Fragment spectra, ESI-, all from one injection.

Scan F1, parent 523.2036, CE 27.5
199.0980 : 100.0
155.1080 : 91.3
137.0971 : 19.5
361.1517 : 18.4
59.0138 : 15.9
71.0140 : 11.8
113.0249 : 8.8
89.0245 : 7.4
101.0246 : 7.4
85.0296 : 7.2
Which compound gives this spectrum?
Ion formula C22H35O14-; adduct and structure open.
Peaks:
361.1517 = C16H25O9-
199.0980 = C10H15O4-
155.1080 = C9H15O2-
137.0971 = C9H13O-
113.0249 = C5H5O3-
101.0246 = C4H5O3-
89.0245 = C3H5O3-
85.0296 = C4H5O2-
71.0140 = C3H3O2-
59.0138 = C2H3O2-

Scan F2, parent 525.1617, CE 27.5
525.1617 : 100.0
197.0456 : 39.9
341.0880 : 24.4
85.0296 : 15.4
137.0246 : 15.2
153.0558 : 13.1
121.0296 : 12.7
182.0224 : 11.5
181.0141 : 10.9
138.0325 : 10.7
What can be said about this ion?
C24H29O13-; most likely C24H30O13 as [M-H]-. No structure assigned.
Peaks:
525.1617 = precursor
341.0880 = C15H17O9-
197.0456 = C9H9O5-
182.0224 = C8H6O5-•
181.0141 = C8H5O5-
153.0558 = C8H9O3-
138.0325 = C7H6O3-•
137.0246 = C7H5O3-
121.0296 = C7H5O2-
85.0296 = C4H5O2-

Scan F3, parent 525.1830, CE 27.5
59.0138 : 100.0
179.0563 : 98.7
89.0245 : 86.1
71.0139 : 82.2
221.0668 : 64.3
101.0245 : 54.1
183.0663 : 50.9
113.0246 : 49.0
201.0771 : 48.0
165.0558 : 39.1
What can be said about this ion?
Ion formula C21H33O15-; adduct and structure open.
Peaks:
221.0668 = C8H13O7-
201.0771 = C9H13O5-
183.0663 = C9H11O4-
179.0563 = C6H11O6-
165.0558 = C9H9O3-
113.0246 = C5H5O3-
101.0245 = C4H5O3-
89.0245 = C3H5O3-
71.0139 = C3H3O2-
59.0138 = C2H3O2-

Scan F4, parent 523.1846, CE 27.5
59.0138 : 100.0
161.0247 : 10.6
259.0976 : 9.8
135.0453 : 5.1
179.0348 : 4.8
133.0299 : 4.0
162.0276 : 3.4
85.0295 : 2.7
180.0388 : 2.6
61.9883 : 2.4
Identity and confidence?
Unassigned.

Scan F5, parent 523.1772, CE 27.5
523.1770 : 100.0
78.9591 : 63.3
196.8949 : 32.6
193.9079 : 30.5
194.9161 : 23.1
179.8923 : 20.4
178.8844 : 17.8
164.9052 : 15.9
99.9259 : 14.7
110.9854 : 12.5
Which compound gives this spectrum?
Unknown.

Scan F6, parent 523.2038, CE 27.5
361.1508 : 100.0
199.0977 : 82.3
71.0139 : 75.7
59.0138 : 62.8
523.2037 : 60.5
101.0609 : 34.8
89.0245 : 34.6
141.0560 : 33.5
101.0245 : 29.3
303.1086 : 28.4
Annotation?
Ion formula C22H35O14-; adduct and structure open.
Peaks:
523.2037 = precursor
361.1508 = C16H25O9-
303.1086 = C13H19O8-
199.0977 = C10H15O4-
141.0560 = C7H9O3-
101.0609 = C5H9O2-
101.0245 = C4H5O3-
89.0245 = C3H5O3-
71.0139 = C3H3O2-
59.0138 = C2H3O2-

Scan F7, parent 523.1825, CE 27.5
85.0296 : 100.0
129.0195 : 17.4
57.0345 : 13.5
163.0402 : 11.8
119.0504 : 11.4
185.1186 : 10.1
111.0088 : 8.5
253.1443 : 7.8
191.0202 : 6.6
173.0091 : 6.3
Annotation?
C25H31O12-; most likely C25H32O12 as [M-H]-. No structure assigned.
Peaks:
253.1443 = C14H21O4-
191.0202 = C6H7O7-
185.1186 = C10H17O3-
173.0091 = C6H5O6-
163.0402 = C9H7O3-
129.0195 = C5H5O4-
119.0504 = C8H7O-
111.0088 = C5H3O3-
85.0296 = C4H5O2-
57.0345 = C3H5O-

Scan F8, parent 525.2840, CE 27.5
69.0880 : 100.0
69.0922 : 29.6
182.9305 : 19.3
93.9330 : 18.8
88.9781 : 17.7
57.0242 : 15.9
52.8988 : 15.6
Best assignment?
No annotation.

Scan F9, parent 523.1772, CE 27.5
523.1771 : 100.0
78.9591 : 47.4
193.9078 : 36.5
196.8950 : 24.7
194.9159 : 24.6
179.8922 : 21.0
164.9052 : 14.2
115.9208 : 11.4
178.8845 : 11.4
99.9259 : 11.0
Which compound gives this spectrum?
No annotation.

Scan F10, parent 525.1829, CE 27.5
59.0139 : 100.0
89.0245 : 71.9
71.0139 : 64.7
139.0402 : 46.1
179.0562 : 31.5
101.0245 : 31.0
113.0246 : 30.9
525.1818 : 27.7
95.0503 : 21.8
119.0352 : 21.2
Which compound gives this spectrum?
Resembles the [M-H]- spectrum of Harpagide (CC1(O)CC(O)C2(O)C=COC(OC3OC(CO)C(O)C(O)C3O)C12, m/z 363.1297); the precursor differs by +C6H10O5. (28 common, 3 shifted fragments) Formula C21H34O15, [M-H]-. Likely change: a hexose added (glycoside). The link is tentative.
Peaks:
525.1818 = precursor
179.0562 = C6H11O6-
139.0402 = C7H7O3-
119.0352 = C4H7O4-
113.0246 = C5H5O3-
101.0245 = C4H5O3-
95.0503 = C6H7O-
89.0245 = C3H5O3-
71.0139 = C3H3O2-
59.0139 = C2H3O2-

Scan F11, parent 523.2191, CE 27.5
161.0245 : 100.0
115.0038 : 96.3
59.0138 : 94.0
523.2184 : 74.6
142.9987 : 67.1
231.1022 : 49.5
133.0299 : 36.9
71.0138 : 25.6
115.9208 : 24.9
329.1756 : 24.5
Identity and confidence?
Best ion formula, uncertain: C26H35O11-.
Peaks:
523.2184 = precursor
329.1756 = C20H25O4-
231.1022 = C14H15O3-
161.0245 = C9H5O3-
142.9987 = C5H3O5-
133.0299 = C8H5O2-
115.0038 = C4H3O4-
71.0138 = C3H3O2-
59.0138 = C2H3O2-

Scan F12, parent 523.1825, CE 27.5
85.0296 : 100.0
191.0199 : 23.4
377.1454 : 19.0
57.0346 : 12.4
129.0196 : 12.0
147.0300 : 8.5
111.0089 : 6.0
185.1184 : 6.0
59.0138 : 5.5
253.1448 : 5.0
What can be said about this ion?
C25H31O12-; most likely C25H32O12 as [M-H]-. No structure assigned.
Peaks:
377.1454 = C16H25O10-
253.1448 = C14H21O4-
191.0199 = C6H7O7-
185.1184 = C10H17O3-
147.0300 = C5H7O5-
129.0196 = C5H5O4-
111.0089 = C5H3O3-
85.0296 = C4H5O2-
59.0138 = C2H3O2-
57.0346 = C3H5O-

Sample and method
Source given for the study: Leonurus japonicus
Acquired on: Q Exactive
Study: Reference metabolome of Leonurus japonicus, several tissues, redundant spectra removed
